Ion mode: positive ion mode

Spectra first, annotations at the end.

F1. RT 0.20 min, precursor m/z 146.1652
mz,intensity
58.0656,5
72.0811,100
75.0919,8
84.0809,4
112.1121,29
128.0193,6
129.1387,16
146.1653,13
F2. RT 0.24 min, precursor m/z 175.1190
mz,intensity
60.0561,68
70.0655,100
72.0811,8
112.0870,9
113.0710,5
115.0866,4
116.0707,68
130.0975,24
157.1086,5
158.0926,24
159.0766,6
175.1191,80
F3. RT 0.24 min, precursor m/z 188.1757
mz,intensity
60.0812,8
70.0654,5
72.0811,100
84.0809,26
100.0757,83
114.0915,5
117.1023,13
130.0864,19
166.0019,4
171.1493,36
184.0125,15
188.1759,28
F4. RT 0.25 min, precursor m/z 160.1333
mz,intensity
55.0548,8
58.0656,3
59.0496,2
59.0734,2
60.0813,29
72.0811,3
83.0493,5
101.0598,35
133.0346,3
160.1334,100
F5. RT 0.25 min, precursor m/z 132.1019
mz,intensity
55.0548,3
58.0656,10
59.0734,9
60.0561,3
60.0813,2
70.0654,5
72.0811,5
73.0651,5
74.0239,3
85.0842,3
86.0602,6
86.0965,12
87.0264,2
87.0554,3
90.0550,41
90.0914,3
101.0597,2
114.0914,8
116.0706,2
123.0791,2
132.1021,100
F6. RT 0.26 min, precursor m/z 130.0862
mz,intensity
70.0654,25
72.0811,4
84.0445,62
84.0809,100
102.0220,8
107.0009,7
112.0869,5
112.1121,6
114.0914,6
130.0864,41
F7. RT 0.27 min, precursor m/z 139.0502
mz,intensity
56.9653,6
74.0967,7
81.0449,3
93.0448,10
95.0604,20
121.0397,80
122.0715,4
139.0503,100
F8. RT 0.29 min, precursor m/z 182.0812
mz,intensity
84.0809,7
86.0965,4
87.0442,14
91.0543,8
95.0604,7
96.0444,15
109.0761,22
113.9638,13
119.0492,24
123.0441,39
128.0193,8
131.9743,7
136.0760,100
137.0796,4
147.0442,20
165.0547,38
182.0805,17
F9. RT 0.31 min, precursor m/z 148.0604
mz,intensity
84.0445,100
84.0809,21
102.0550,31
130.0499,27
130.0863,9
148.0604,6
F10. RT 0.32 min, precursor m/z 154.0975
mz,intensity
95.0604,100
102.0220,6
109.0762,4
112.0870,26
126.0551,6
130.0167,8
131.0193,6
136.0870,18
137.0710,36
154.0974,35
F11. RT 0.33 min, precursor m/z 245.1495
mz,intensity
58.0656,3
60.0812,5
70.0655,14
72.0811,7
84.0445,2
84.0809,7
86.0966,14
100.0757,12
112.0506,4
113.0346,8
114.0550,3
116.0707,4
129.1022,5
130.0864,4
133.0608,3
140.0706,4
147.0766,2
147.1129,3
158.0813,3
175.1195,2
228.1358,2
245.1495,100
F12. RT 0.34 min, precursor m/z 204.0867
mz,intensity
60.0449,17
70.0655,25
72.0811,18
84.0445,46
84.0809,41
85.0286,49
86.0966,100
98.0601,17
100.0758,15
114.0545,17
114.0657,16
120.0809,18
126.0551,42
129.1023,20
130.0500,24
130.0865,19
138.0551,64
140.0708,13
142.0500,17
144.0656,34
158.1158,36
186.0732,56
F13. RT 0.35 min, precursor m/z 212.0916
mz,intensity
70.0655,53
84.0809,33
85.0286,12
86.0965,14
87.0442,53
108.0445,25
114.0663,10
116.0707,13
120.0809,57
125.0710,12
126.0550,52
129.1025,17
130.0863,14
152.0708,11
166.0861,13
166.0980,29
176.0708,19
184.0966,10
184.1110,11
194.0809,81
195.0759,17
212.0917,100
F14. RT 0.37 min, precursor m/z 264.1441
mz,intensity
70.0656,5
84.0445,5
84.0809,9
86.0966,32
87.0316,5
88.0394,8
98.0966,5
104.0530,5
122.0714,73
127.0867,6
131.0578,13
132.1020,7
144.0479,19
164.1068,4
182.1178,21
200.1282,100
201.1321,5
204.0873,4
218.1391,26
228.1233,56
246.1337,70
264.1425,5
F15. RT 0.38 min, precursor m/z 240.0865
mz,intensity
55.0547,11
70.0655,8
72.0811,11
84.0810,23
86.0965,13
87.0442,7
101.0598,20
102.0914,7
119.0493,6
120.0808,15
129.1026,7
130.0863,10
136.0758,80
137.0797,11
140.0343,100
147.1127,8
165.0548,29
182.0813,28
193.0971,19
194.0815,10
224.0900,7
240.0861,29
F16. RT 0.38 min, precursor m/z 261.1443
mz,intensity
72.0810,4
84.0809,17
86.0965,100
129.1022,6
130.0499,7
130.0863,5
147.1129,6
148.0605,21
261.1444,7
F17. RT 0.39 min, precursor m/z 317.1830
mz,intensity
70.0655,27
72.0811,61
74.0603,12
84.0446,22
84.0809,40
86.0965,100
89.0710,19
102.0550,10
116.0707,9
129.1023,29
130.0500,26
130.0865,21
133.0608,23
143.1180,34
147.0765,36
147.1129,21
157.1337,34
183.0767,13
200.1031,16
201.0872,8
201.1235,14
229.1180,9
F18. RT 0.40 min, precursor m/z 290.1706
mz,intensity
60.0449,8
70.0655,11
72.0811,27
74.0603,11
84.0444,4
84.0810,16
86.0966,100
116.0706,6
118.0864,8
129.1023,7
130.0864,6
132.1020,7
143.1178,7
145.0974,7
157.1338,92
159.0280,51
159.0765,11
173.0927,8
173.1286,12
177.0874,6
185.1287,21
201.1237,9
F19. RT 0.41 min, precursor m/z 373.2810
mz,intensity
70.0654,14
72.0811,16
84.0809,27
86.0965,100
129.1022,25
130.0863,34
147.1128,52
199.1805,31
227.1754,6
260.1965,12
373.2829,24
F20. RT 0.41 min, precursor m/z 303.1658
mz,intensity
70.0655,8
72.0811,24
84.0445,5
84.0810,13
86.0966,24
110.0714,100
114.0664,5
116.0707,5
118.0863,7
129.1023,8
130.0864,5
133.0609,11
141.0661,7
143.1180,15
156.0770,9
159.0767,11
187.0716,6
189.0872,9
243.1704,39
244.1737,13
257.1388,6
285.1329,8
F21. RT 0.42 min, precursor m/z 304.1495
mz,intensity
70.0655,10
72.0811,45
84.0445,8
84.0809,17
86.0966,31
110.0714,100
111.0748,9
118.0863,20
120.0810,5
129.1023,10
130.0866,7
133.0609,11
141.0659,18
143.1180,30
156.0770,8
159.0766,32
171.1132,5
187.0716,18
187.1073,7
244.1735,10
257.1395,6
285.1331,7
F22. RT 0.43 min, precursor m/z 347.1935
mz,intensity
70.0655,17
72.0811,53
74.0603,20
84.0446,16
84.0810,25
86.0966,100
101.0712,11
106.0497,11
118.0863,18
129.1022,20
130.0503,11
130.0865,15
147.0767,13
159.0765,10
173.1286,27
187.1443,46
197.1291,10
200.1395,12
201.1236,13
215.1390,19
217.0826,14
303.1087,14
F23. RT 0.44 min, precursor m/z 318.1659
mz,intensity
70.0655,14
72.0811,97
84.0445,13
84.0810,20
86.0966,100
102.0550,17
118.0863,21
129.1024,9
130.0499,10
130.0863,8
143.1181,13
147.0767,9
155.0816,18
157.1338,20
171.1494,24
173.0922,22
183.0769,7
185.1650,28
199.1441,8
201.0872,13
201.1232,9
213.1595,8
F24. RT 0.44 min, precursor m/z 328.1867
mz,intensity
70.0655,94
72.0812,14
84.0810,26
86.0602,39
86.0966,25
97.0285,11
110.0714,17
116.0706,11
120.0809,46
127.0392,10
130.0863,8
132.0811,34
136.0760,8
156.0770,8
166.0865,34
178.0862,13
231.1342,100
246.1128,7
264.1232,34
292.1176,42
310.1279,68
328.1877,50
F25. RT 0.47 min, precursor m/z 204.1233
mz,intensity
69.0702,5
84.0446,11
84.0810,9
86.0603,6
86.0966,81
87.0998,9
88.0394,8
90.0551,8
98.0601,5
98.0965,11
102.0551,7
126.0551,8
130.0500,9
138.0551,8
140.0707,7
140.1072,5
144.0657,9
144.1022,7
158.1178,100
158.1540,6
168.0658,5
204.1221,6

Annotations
F1 (146.1652): [M+H]+, C7H19N3, C(CN)CNCCCCN, spermidine [level 2]
F2 (175.1190): [M+H]+ of Arginine (C6H14N4O2); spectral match. C(CCNC(=N)N)C(N)C(=O)O
F3 (188.1757): Level 2: N1-Acetylspermidine | C9H21N3O | [M+H]+ | CC(=O)NCCCNCCCCN
F4 (160.1333): The ion is C8H18NO2+.
F5 (132.1019): Ion C6H14NO2+, likely [M+H]+ of C6H13NO2; structure open.
F6 (130.0862): Ion C6H12NO2+, likely [M+H]+ of C6H11NO2; structure open. Class: Carboxylic acids and derivatives.
Candidates for C6H11NO2 [M+H]+, with the chance of each: Pipecolic acid, O=C(O)C1CCCCN1 (0.34); other (0.66)
F7 (139.0502): [M+H]+ of Urocanic acid (C6H6N2O2); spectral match. O=C(O)C=Cc1c[nH]cn1 A positional isomer or stereoisomer could give the same spectrum.
F8 (182.0812): [M+H]+ of C9H11NO3. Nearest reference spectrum Tyrosine, NC(Cc1ccc(O)cc1)C(=O)O; the fit is partial, so an isomer is as likely.
F9 (148.0604): [M+H]+, C5H9NO4, NC(CCC(=O)O)C(=O)O, glutamic acid [level 2]
F10 (154.0975): [M+H]+ of C7H11N3O. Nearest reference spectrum N-Acetylhistamine, CC(=O)NCCc1c[nH]cn1; the fit is partial, so an isomer is as likely.
F11 (245.1495): The ion is C11H21N2O4+. Class: Carboxylic acids and derivatives.
F12 (204.0867): The ion is C8H14NO5+.
Candidates, with the chance of each: N-acetylglucosamine, CC(=O)NC1C(O)OC(CO)C(O)C1O as [M+H-H2O]+ (0.11); 2-(propanoylamino)pentanedioic acid, CCC(=O)NC(CCC(=O)O)C(=O)O as [M+H]+ (0.05); other (0.84)
F13 (212.0916): Ion C10H14NO4+, likely [M+H]+ of C10H13NO4; structure open.
F14 (264.1441): Ion C11H22NO6+, likely [M+H]+ of C11H21NO6; structure open.
Candidates for C11H21NO6 [M+H]+, with the chance of each: CC(C)CC(NCC(=O)C(O)C(O)CO)C(=O)O (0.19); CC(C)CC(NCC1(O)OCC(O)C1O)C(=O)O (in silico) (0.06); other (0.75)
F15 (240.0865): Ion C11H14NO5+, likely [M+H]+ of C11H13NO5; structure open.
F16 (261.1443): Leu-Glu, C11H20N2O5, [M+H]+, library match (level 2). SMILES CC(C)CC(N)C(=O)NC(CCC(=O)O)C(=O)O Stereochemistry is not determined.
F17 (317.1830): Ion C13H25N4O5+, likely [M+H]+ of C13H24N4O5; structure open.
F18 (290.1706): Ion C12H24N3O5+, likely [M+H]+ of C12H23N3O5; structure open.
Candidates for C12H23N3O5 [M+H]+, with the chance of each: Leu-Ala-Ser, CC(C)CC(N)C(=O)NC(C)C(=O)NC(CO)C(=O)O (0.15); other (0.85)
F19 (373.2810): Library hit: isoleucylisoleucyllysine; C18H36N4O4; [M+H]+; C(CN)CCC(NC(=O)C(NC(=O)C(N)C(C)CC)C(C)CC)C(=O)O. Isomers are not excluded.
F20 (303.1658): Ion C12H23N4O5+, likely [M+H]+ of C12H22N4O5; structure open.
F21 (304.1495): Ion C12H22N3O6+, likely [M+H]+ of C12H21N3O6; structure open.
F22 (347.1935): Ion C14H27N4O6+, likely [M+H]+ of C14H26N4O6; structure open.
F23 (318.1659): Ion C13H24N3O6+, likely [M+H]+ of C13H23N3O6; structure open.
Candidates for C13H23N3O6 [M+H]+, with the chance of each: Ala-Val-Glu, CC(N)C(=O)NC(C(=O)NC(CCC(=O)O)C(=O)O)C(C)C (0.09); Val-Ala-Glu, CC(NC(=O)C(N)C(C)C)C(=O)NC(CCC(=O)O)C(=O)O (0.07); Gly-Ile-Glu, CCC(C)C(NC(=O)CN)C(=O)NC(CCC(=O)O)C(=O)O (0.03); other (0.81)
F24 (328.1867): Ion C15H26N3O5+, likely [M+H]+ of C15H25N3O5; structure open.
Candidates for C15H25N3O5 [M+H]+, with the chance of each: CC(C)C(NC(=O)C1CC(O)CN1C(=O)C1CCCN1)C(=O)O (in silico) (0.20); other (0.80)
F25 (204.1233): The ion is C9H18NO4+.
